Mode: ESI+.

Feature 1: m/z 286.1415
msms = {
    112.0760: (1.1, "C6H10NO+ (piece *C(=O)N1CCCCC1)"),
    115.0532: 16.3,
    135.0432: (16.4, "C8H7O2+"),
    143.0484: (12.1, "C10H7O+"),
    151.0982: 1.5,
    159.0438: (2.0, "C10H7O2+"),
    171.0437: (10.3, "C11H7O2+"),
    173.0591: (4.4, "C11H9O2+ (piece *C=CC=Cc1ccc2c(c1)OCO2)"),
    201.0537: (67.7, "C12H9O3+ (piece *C(=O)C=CC=Cc1ccc2c(c1)OCO2)"),
    209.1174: 1.1,
    251.2001: 1.0,
    286.1428: (100.0, "C17H20NO3+ (precursor)")
}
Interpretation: Level 2: Piperine | C17H19NO3 | [M+H]+ | O=C(C=CC=Cc1ccc2c(c1)OCO2)N1CCCCC1 Regioisomers cannot be ruled out by MS2. Belongs to Alkaloids and derivatives. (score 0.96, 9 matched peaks). tR 0.6 min.

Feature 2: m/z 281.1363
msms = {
    57.0356: 4.0,
    61.0302: 4.9,
    69.0348: 15.3,
    83.0497: (6.0, "C5H7O+"),
    84.0818: 3.8,
    85.0286: (5.7, "C4H5O2+"),
    91.0534: (4.7, "C7H7+"),
    105.0685: 6.2,
    107.0853: (23.4, "C8H11+"),
    111.0432: 3.2,
    119.0863: (6.9, "C9H11+"),
    127.0870: 3.3,
    129.0538: (9.7, "C6H9O3+"),
    133.0638: (89.6, "C9H9O+"),
    135.0798: (100.0, "C9H11O+"),
    147.0651: (15.2, "C6H11O4+"),
    263.1265: (6.0, "C15H19O4+ (loss of H2O)"),
    281.1375: (70.3, "C15H21O5+ (precursor)")
}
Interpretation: Ion formula C15H21O5+; adduct and structure open. (p = 0.99). tR 0.8 min.

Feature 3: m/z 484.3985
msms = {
    88.1133: 13.5,
    133.0857: 7.3,
    277.2161: 4.2,
    279.2311: 3.9,
    291.2339: 5.1,
    327.1989: 20.4,
    333.2779: 4.6,
    385.3491: 4.1,
    389.3416: (12.1, "C26H45O2+ (loss of C2H9NO3)"),
    395.3286: (6.9, "C28H43O+ (loss of H11NO4)"),
    403.3569: (50.1, "C27H47O2+ (loss of CH7NO3)"),
    413.3413: (45.0, "C28H45O2+ (loss of H9NO3)"),
    421.3678: (11.1, "C27H49O3+ (loss of CH5NO2)"),
    431.3496: (80.3, "C28H47O3+ (loss of 2 H2O + NH3)"),
    449.3606: (63.0, "C28H49O4+ (loss of H2O + NH3)"),
    467.1869: 7.8,
    467.3224: 7.7,
    467.3711: (100.0, "C28H51O5+ (loss of NH3)")
}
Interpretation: Tentative composition C28H54NO5+. (p = 0.69). tR 1.0 min.

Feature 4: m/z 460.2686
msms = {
    117.0705: 1.3,
    119.0854: (63.7, "C9H11+"),
    129.0540: 2.2,
    133.0647: 2.8,
    135.0800: (20.2, "C9H11O+"),
    147.0646: 1.9,
    249.1134: 1.3,
    263.1269: (11.4, "C15H19O4+"),
    281.1387: (9.0, "C15H21O5+"),
    295.1172: 2.0,
    397.1992: (8.6, "C24H29O5+ (loss of C2H9NO)"),
    407.3460: 1.6,
    415.2106: (70.1, "C24H31O6+ (loss of C2H7N)"),
    425.2324: (3.8, "C26H33O5+ (loss of H2O + NH3)"),
    439.2077: 1.9,
    442.2571: (6.6, "C26H36NO5+ (loss of H2O)"),
    442.3358: 2.6,
    460.2692: (100.0, "C26H38NO6+ (precursor)")
}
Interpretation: Tentative composition C26H38NO6+. (p = 0.59). tR 1.1 min.

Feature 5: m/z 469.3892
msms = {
    123.0795: (4.1, "C8H11O+"),
    135.1154: 6.1,
    165.1273: (4.4, "C11H17O+"),
    179.1428: (4.4, "C12H19O+"),
    245.2238: 4.7,
    291.2320: 16.0,
    303.2363: 4.6,
    309.2420: (4.7, "C19H33O3+"),
    349.1655: 8.5,
    349.3481: (6.8, "C24H45O+"),
    367.1766: 7.9,
    367.3568: (15.0, "C24H47O2+"),
    397.3450: (21.4, "C28H45O+ (loss of H8O4)"),
    405.3703: (7.0, "C27H49O2+ (loss of CH2O2 + H2O)"),
    415.3570: (65.9, "C28H47O2+ (loss of 3 H2O)"),
    433.3676: (65.2, "C28H49O3+ (loss of 2 H2O)"),
    451.3763: (12.1, "C28H51O4+ (loss of H2O)"),
    469.3883: (100.0, "C28H53O5+ (precursor)")
}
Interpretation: Ion C28H53O5+, likely [M+H]+ of C28H52O5; structure open. (p = 0.85). tR 1.4 min.

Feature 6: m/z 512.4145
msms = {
    89.0608: 5.2,
    133.0859: (12.1, "C6H13O3+"),
    177.1120: (5.6, "C8H17O4+"),
    221.1384: 1.5,
    239.1492: 1.4,
    283.1748: 1.7,
    309.1899: 0.5,
    327.2020: (49.2, "C14H31O8+"),
    477.3936: 0.7,
    478.3282: 1.1,
    495.3888: (12.6, "C26H55O8+ (loss of NH3)"),
    510.7838: 0.9,
    512.4163: (100.0, "C26H58NO8+ (precursor)")
}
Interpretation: Ion C26H58NO8+, likely [M+NH4]+ of C26H54O8; structure open. Class: Organooxygen compounds. (p = 0.97). tR 1.7 min.
Chance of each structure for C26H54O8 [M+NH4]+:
- Dodecylheptaglycol, CCCCCCCCCCCCOCCOCCOCCOCCOCCOCCOCCO (18%)
- CCCCCCCCCCC(C)OCCOCCOCCOCCOCCOCCOCCO (in silico) (7%)
- CCCCCCCC(CCCC)OCCOCCOCCOCCOCCOCCOCCO (6%)
- something else (69%)

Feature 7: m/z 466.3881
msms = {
    149.0546: 4.3,
    220.1251: 13.9,
    223.1469: (4.6, "C17H19+"),
    235.1456: 31.1,
    236.1503: 11.9,
    237.1624: (4.1, "C18H21+"),
    259.0083: 4.5,
    279.2314: (25.7, "C18H31O2+"),
    331.1457: 16.8,
    332.1473: 4.2,
    385.3442: (4.9, "C27H45O+ (loss of CH7NO3)"),
    389.3438: 7.5,
    403.3564: (100.0, "C27H47O2+ (loss of CH5NO2)"),
    413.3405: (57.5, "C28H45O2+ (loss of 2 H2O + NH3)"),
    431.3525: (73.6, "C28H47O3+ (loss of H2O + NH3)"),
    448.3471: 5.3,
    449.3623: (63.1, "C28H49O4+ (loss of NH3)"),
    466.3879: (35.6, "C28H52NO4+ (precursor)")
}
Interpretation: Ion formula C28H52NO4+; adduct and structure open. (p = 1.00). tR 1.9 min.

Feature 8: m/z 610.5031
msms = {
    277.2162: (8.2, "C18H29O2+"),
    279.2310: (22.4, "C18H31O2+"),
    297.2423: 3.8,
    389.3390: (6.7, "C26H45O2+"),
    403.3550: (8.9, "C27H47O2+"),
    435.3466: (9.2, "C27H47O4+"),
    492.2759: 11.3,
    510.3576: 5.4,
    521.4359: (4.9, "C36H57O2+ (loss of H11NO4)"),
    523.3602: 8.2,
    539.4456: (9.0, "C36H59O3+ (loss of H9NO3)"),
    548.3010: 17.2,
    557.4543: (38.8, "C36H61O4+ (loss of 2 H2O + NH3)"),
    563.4317: 4.5,
    575.4649: (100.0, "C36H63O5+ (loss of H2O + NH3)"),
    593.4766: (59.3, "C36H65O6+ (loss of NH3)"),
    608.3245: 68.4,
    610.5012: (32.4, "C36H68NO6+ (precursor)")
}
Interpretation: Ion C36H68NO6+, likely [M+NH4]+ of C36H64O6; structure open. (p = 0.94). tR 2.0 min.

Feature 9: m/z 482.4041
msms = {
    89.0608: 9.8,
    133.0859: 17.2,
    177.1119: 8.6,
    195.1223: 2.0,
    221.1378: 1.0,
    239.1485: 2.1,
    283.1755: (74.9, "C12H27O7+"),
    465.3777: (22.5, "C25H53O7+ (loss of NH3)"),
    466.4087: 2.0,
    482.4049: (100.0, "C25H56NO7+ (precursor)")
}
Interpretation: Ion C25H56NO7+, likely [M+NH4]+ of C25H52O7; structure open. Class: Organooxygen compounds. (p = 0.94). tR 2.1 min.
Chance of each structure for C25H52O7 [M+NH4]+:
- CCCCCCCCCCCCCOCCOCCOCCOCCOCCOCCO (22%)
- CCCCCCCCCCCC(C)OCCOCCOCCOCCOCCOCCO (in silico) (10%)
- something else (68%)

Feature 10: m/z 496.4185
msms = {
    89.0607: 6.7,
    133.0858: 13.2,
    177.1118: 7.2,
    184.0734: 3.2,
    195.1223: 1.5,
    221.1374: 0.8,
    239.1491: 1.9,
    283.1758: (63.6, "C12H27O7+"),
    341.3059: 2.3,
    478.3292: 1.0,
    479.3943: (20.8, "C26H55O7+ (loss of NH3)"),
    482.3252: 2.2,
    494.8410: 0.7,
    496.4209: (100.0, "C26H58NO7+ (precursor)")
}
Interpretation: Ion C26H58NO7+, likely [M+NH4]+ of C26H54O7; structure open. Class: Organooxygen compounds. (p = 0.99). tR 2.6 min.
Chance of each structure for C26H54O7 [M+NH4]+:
- 3,6,9,12,15,18-Hexaoxadotriacontan-1-ol, CCCCCCCCCCCCCCOCCOCCOCCOCCOCCOCCO (30%)
- CCCCCCCCCCCCC(C)OCCOCCOCCOCCOCCOCCO (in silico) (7%)
- something else (63%)

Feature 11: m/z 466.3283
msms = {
    89.0614: 0.6,
    133.0840: 0.9,
    149.0229: (8.5, "C8H5O3+"),
    155.0082: 1.4,
    167.0325: 0.9,
    239.1491: 1.9,
    279.1604: 1.0,
    294.3149: (31.3, "C20H40N+"),
    312.3246: (14.0, "C20H42NO+"),
    391.2838: 3.8,
    392.2917: (3.5, "C20H43NO4P+ (loss of C3H6O2)"),
    403.3540: 0.9,
    423.2838: 2.4,
    431.3522: 2.0,
    448.3165: (11.9, "C23H47NO5P+ (loss of H2O)"),
    449.3591: 0.8,
    449.3777: 2.9,
    466.3258: (100.0, "C23H49NO6P+ (precursor)")
}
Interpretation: Ion formula C23H49NO6P+; adduct and structure open. Class: Glycerophospholipids. (p = 1.00). tR 3.0 min.

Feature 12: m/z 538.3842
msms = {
    104.1079: (2.6, "C5H14NO+"),
    184.0720: (18.6, "C9H12O4+•"),
    294.3151: (10.2, "C20H40N+"),
    312.3256: (6.5, "C20H42NO+"),
    391.3564: (2.0, "C26H47O2+"),
    392.2933: (1.5, "C20H43NO4P+"),
    448.3123: (4.0, "C27H45O3P+•"),
    448.3337: 1.6,
    449.3781: 1.3,
    466.3269: (31.7, "C23H49NO6P+ (loss of C4H8O)"),
    466.3922: 5.2,
    467.3882: 1.2,
    482.1541: 1.3,
    485.4028: 1.1,
    503.4052: 6.7,
    520.3734: (5.6, "C27H55NO6P+ (loss of H2O)"),
    521.4147: 19.2,
    538.3848: (100.0, "C27H57NO7P+ (precursor)")
}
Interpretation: Level 3: LPC 19:0 | C27H56NO7P | [M+H]+. Branching and the place of the chain on the backbone are not determined. tR 3.0 min.

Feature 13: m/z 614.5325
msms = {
    147.1164: 2.7,
    149.1321: 2.8,
    159.0804: 2.5,
    161.1320: 2.5,
    193.1577: 2.8,
    207.1735: 2.8,
    245.2263: (13.5, "C18H29+"),
    263.2366: (32.3, "C18H31O+"),
    281.2463: (69.0, "C18H33O2+"),
    299.2574: (93.4, "C18H35O3+"),
    317.2679: (100.0, "C18H37O4+"),
    483.1923: 3.9,
    539.2523: 22.6,
    561.4867: (19.9, "C36H65O4+ (loss of 2 H2O + NH3)"),
    579.4958: (60.0, "C36H67O5+ (loss of H2O + NH3)"),
    584.3103: 17.3,
    597.5049: 41.4,
    614.5323: (22.4, "C36H72NO6+ (precursor)")
}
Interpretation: Ion formula C36H72NO6+; adduct and structure open. (p = 0.95). tR 3.0 min.

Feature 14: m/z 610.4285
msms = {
    141.0190: 1.4,
    151.0750: (40.9, "C9H11O2+"),
    175.0747: (3.6, "C11H11O2+"),
    194.0662: 1.7,
    217.0871: 1.8,
    291.0870: 1.5,
    417.3722: (82.9, "C28H49O2+"),
    441.3745: (5.2, "C30H49O2+"),
    482.3754: (9.4, "C32H50O3+•"),
    513.4282: 1.5,
    531.4362: 2.3,
    557.3844: (23.7, "C34H53O6+ (loss of 2 H2O + NH3)"),
    566.4194: 2.2,
    566.4727: 1.6,
    575.3925: 1.9,
    593.4045: (5.1, "C34H57O8+ (loss of NH3)"),
    593.4743: 3.6,
    610.4315: (100.0, "C34H60NO8+ (precursor)")
}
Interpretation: Ion C34H60NO8+, likely [M+NH4]+ of C34H56O8; structure open. Class: Prenol lipids. (p = 0.99). tR 3.0 min.
Chance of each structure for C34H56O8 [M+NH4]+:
- Cc1c(OC2OC(C(=O)O)C(O)C(O)C2O)cc2c(c1C)OC(C)(CCCC(C)CCCC(C)CCCC(C)C)CC2 (in silico) (19%)
- something else (81%)

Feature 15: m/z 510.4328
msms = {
    89.0599: 3.7,
    104.1080: 4.0,
    133.0871: 9.7,
    177.1122: 2.9,
    184.0738: 16.8,
    283.1759: (6.4, "C12H27O7+"),
    299.2966: 4.1,
    311.2979: 2.2,
    327.3048: 2.7,
    342.2408: 3.1,
    343.3181: 6.8,
    427.3869: 3.8,
    431.3806: 1.9,
    444.3784: 35.0,
    444.4149: 1.9,
    492.3436: 3.8,
    493.4103: (60.4, "C27H57O7+ (loss of NH3)"),
    510.4347: (100.0, "C27H60NO7+ (precursor)")
}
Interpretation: Ion C27H60NO7+, likely [M+NH4]+ of C27H56O7; structure open. Class: Organooxygen compounds. (p = 0.92). tR 3.1 min.
Chance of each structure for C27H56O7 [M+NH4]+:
- CCCCCCCCCCCCCCCOCCOCCOCCOCCOCCOCCO (51%)
- something else (49%)

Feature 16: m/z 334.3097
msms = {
    67.0551: (8.8, "C5H7+"),
    81.0705: (8.5, "C6H9+"),
    95.0859: (8.0, "C7H11+"),
    107.0884: 3.9,
    109.1022: 3.9,
    121.1011: (6.7, "C9H13+"),
    123.1163: (9.0, "C9H15+"),
    135.1161: (8.9, "C10H15+"),
    147.1166: (3.8, "C11H15+"),
    149.1327: (6.8, "C11H17+"),
    221.1894: (4.0, "C15H25O+"),
    224.2015: (4.9, "C14H26NO+"),
    226.2138: 4.4,
    247.2082: 4.0,
    289.2857: 3.9,
    299.2677: 11.8,
    317.2854: (62.0, "C22H37O+ (loss of NH3)"),
    334.3103: (100.0, "C22H40NO+ (precursor)")
}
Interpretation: Ion formula C22H40NO+; adduct and structure open. (p = 0.99). tR 3.3 min.

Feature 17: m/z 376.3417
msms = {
    55.0551: 1.8,
    57.0722: 7.5,
    69.0707: 1.8,
    71.0867: 5.1,
    81.0715: 3.1,
    83.0861: 2.0,
    85.1038: 2.5,
    95.0867: 4.8,
    97.1021: 2.7,
    109.1023: 3.6,
    249.2616: 2.0,
    267.2680: (26.9, "C18H35O+"),
    285.2763: 4.7,
    341.3037: (100.0, "C21H41O3+ (loss of H2O + NH3)"),
    342.0944: 2.0,
    359.2016: 2.6,
    359.3145: (57.2, "C21H43O4+ (loss of NH3)"),
    376.3431: (11.4, "C21H46NO4+ (precursor)")
}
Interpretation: Ion C21H46NO4+, likely [M+NH4]+ of C21H42O4; structure open. Class: Glycerolipids. (p = 1.00). tR 3.7 min.

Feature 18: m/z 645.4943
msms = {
    163.1080: 1.9,
    184.0722: (58.9, "C5H15NO4P+"),
    219.1717: 6.1,
    271.1987: 3.0,
    279.1165: 3.7,
    361.0926: 3.2,
    411.0754: 2.2,
    417.1576: 2.0,
    460.2631: 5.3,
    467.1369: 17.3,
    523.2000: 25.0,
    579.2611: 31.6,
    585.3792: 2.4,
    635.3210: 100.0,
    635.4189: 2.5,
    635.4678: 2.8,
    635.5280: 7.8,
    645.4953: (88.3, "C35H70N2O6P+ (precursor)")
}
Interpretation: SM 30:2;O2, C35H69N2O6P, [M+H]+; sphingomyelin by its class-specific fragments. Sum composition; the individual chains are not resolved. tR 3.7 min.

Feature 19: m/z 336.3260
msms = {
    55.0563: 2.9,
    67.0555: 2.5,
    69.0714: 4.0,
    81.0704: (4.2, "C6H9+"),
    83.0864: (3.4, "C6H11+"),
    95.0860: (4.4, "C7H11+"),
    97.1017: (2.4, "C7H13+"),
    109.1012: (3.3, "C8H13+"),
    121.1010: (3.0, "C9H13+"),
    123.1167: (3.2, "C9H15+"),
    133.1004: (2.6, "C10H13+"),
    135.1166: (3.2, "C10H15+"),
    147.1162: (2.3, "C11H15+"),
    149.1320: (2.8, "C11H17+"),
    161.1317: 2.2,
    301.2879: (15.2, "C22H37+ (loss of H2O + NH3)"),
    319.2989: (56.3, "C22H39O+ (loss of NH3)"),
    336.3253: (100.0, "C22H42NO+ (precursor)")
}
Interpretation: Ion formula C22H42NO+; adduct and structure open. (p = 0.99). tR 3.9 min.

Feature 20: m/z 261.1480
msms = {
    81.0662: 2.4,
    98.9746: 4.6,
    116.9861: 5.7,
    117.9873: 4.3,
    149.0223: (100.0, "C8H5O3+"),
    158.0098: 3.3,
    177.0415: 5.3,
    177.0494: 1.8,
    178.0075: 5.3,
    178.0447: 14.1,
    195.0225: 7.4,
    195.0545: 5.5,
    196.0804: 3.7,
    219.0529: 7.8
}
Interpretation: Ion formula C16H21O3+; adduct and structure open. This ion alone may not settle the call. (p = 0.92). tR 4.1 min.

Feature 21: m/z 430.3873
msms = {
    59.0628: 0.5,
    98.0971: 0.5,
    156.1381: (3.7, "C9H18NO+"),
    174.1482: (13.3, "C9H20NO2+"),
    297.2780: (13.2, "C19H37O2+"),
    326.3404: (0.9, "C21H44NO+"),
    395.3511: (0.6, "C25H47O3+ (loss of H2O + NH3)"),
    412.3776: (1.3, "C25H50NO3+ (loss of H2O)"),
    413.3090: 0.5,
    413.3624: (1.7, "C25H49O4+ (loss of NH3)"),
    430.3876: (100.0, "C25H52NO4+ (precursor)")
}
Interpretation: Ion formula C25H52NO4+; adduct and structure open. Class: Fatty Acyls. (p = 1.00). tR 4.2 min.

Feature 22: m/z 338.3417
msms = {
    55.0569: 2.3,
    57.0726: 2.9,
    69.0717: 3.9,
    71.0871: 1.5,
    81.0712: 1.9,
    83.0869: 3.7,
    95.0866: 2.2,
    97.1019: (3.5, "C7H13+"),
    109.1018: (1.4, "C8H13+"),
    111.1168: (1.8, "C8H15+"),
    114.0918: (1.8, "C6H12NO+"),
    121.1017: (2.4, "C9H13+"),
    135.1168: (3.8, "C10H15+"),
    149.1322: (2.8, "C11H17+"),
    163.1478: (1.8, "C12H19+"),
    303.3045: (11.1, "C22H39+ (loss of H2O + NH3)"),
    321.3156: (19.2, "C22H41O+ (loss of NH3)"),
    338.3424: (100.0, "C22H44NO+ (precursor)")
}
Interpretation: Ion formula C22H44NO+; adduct and structure open. Class: Fatty Acyls. (p = 1.00). tR 4.6 min.

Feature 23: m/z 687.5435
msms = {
    124.9980: 1.0,
    184.0728: (50.0, "C5H15NO4P+"),
    453.1192: 1.9,
    509.1854: 4.8,
    565.2505: 2.8,
    619.3283: 1.1,
    621.3068: 34.8,
    626.4217: 1.1,
    627.3063: 1.4,
    643.2925: 13.6,
    643.4332: 1.0,
    645.3232: 2.4,
    646.3034: 2.5,
    666.3677: 56.9,
    666.5134: 2.0,
    669.5290: 1.6,
    685.3405: 1.0,
    687.5433: (100.0, "C38H76N2O6P+ (precursor)")
}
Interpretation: SM 33:2;O2, C38H75N2O6P, [M+H]+; sphingomyelin by its class-specific fragments. tR 5.0 min.

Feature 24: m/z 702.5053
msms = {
    184.0726: (27.7, "C5H15NO4P+"),
    285.0102: 0.8,
    299.0627: 1.0,
    312.3264: (3.9, "C20H42NO+"),
    355.0710: 1.9,
    371.1009: 2.2,
    385.2941: (1.2, "C22H41O5+"),
    429.0880: 1.3,
    445.1216: 1.4,
    505.3483: 1.1,
    625.3151: 0.8,
    625.4057: 18.6,
    642.4360: 8.3,
    643.2897: 3.3,
    644.2961: 2.4,
    685.4262: 0.7,
    700.2510: 0.7,
    702.5046: (100.0, "C38H73NO8P+ (precursor)")
}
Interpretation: Fragments are those of a phosphatidylcholine. Mass fits PC 30:2, C38H72NO8P, as [M+H]+. Sum composition; the individual chains are not resolved. tR 5.0 min.

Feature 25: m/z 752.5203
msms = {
    184.0735: (30.9, "C5H15NO4P+"),
    675.5424: 25.2,
    697.5276: 0.5,
    728.5309: 0.7,
    733.5925: 2.2,
    752.5224: (100.0, "C42H75NO8P+ (precursor)")
}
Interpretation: Fragments are those of a phosphatidylcholine. Mass fits PC 34:5, C42H74NO8P, as [M+H]+. tR 5.2 min.

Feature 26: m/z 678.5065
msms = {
    124.9998: 1.0,
    184.0733: (62.0, "C5H15NO4P+"),
    657.5341: 1.3,
    675.5428: 40.0,
    676.3249: 0.9,
    678.5071: (100.0, "C36H73NO8P+ (precursor)")
}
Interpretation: [M+H]+ of PC 28:0, C36H72NO8P (rule-based lipid annotation). tR 5.3 min.

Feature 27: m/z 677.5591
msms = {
    124.9999: 0.8,
    184.0730: (44.4, "C5H15NO4P+"),
    185.0762: 0.6,
    617.1771: 2.4,
    653.4405: 11.8,
    670.4689: 4.3,
    677.5573: (100.0, "C37H78N2O6P+ (precursor)")
}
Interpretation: [M+H]+ of SM 32:0;O2, C37H77N2O6P (rule-based lipid annotation). tR 5.5 min.

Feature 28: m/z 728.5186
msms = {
    124.9991: 1.5,
    184.0731: (100.0, "C5H15NO4P+"),
    185.0765: 11.7,
    545.4526: 1.4,
    617.1813: 1.7,
    669.4427: 5.3,
    677.5595: 41.6,
    710.5634: 2.9,
    728.5109: 18.9
}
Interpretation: Fragments are those of a phosphatidylcholine. Mass fits PC 32:3, C40H74NO8P, as [M+H]+. Only the total of carbons and double bonds is known. tR 5.5 min.

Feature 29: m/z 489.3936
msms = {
    131.0853: (6.1, "C10H11+"),
    137.0953: (4.3, "C9H13O+"),
    149.0954: (4.7, "C10H13O+"),
    165.0912: (5.4, "C10H13O2+"),
    177.0908: (20.0, "C11H13O2+"),
    191.1436: (5.0, "C13H19O+"),
    233.1532: (3.3, "C15H21O2+"),
    289.2152: 2.6,
    303.2317: 2.1,
    317.2469: 2.5,
    331.2690: 2.2,
    345.2782: 2.1,
    359.2912: 2.6,
    373.3074: 3.1,
    383.3665: 2.2,
    401.3803: 3.2,
    429.3721: (81.0, "C29H49O2+ (loss of C2H4O2)"),
    489.3932: (100.0, "C31H53O4+ (precursor)")
}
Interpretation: Ion formula C31H53O4+; adduct and structure open. (p = 0.98). tR 5.8 min.

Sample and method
Study design: Mouse dams were fed control, Mediterranean or Western high-fat diets, with or without bisphenol A, before and during pregnancy and lactation. Offspring were weaned onto control diet and their plasma was profiled by untargeted LC-MS at 10 months. The study asks whether prenatal diet affects metabolic programming.
Run type: pooled QC
Study: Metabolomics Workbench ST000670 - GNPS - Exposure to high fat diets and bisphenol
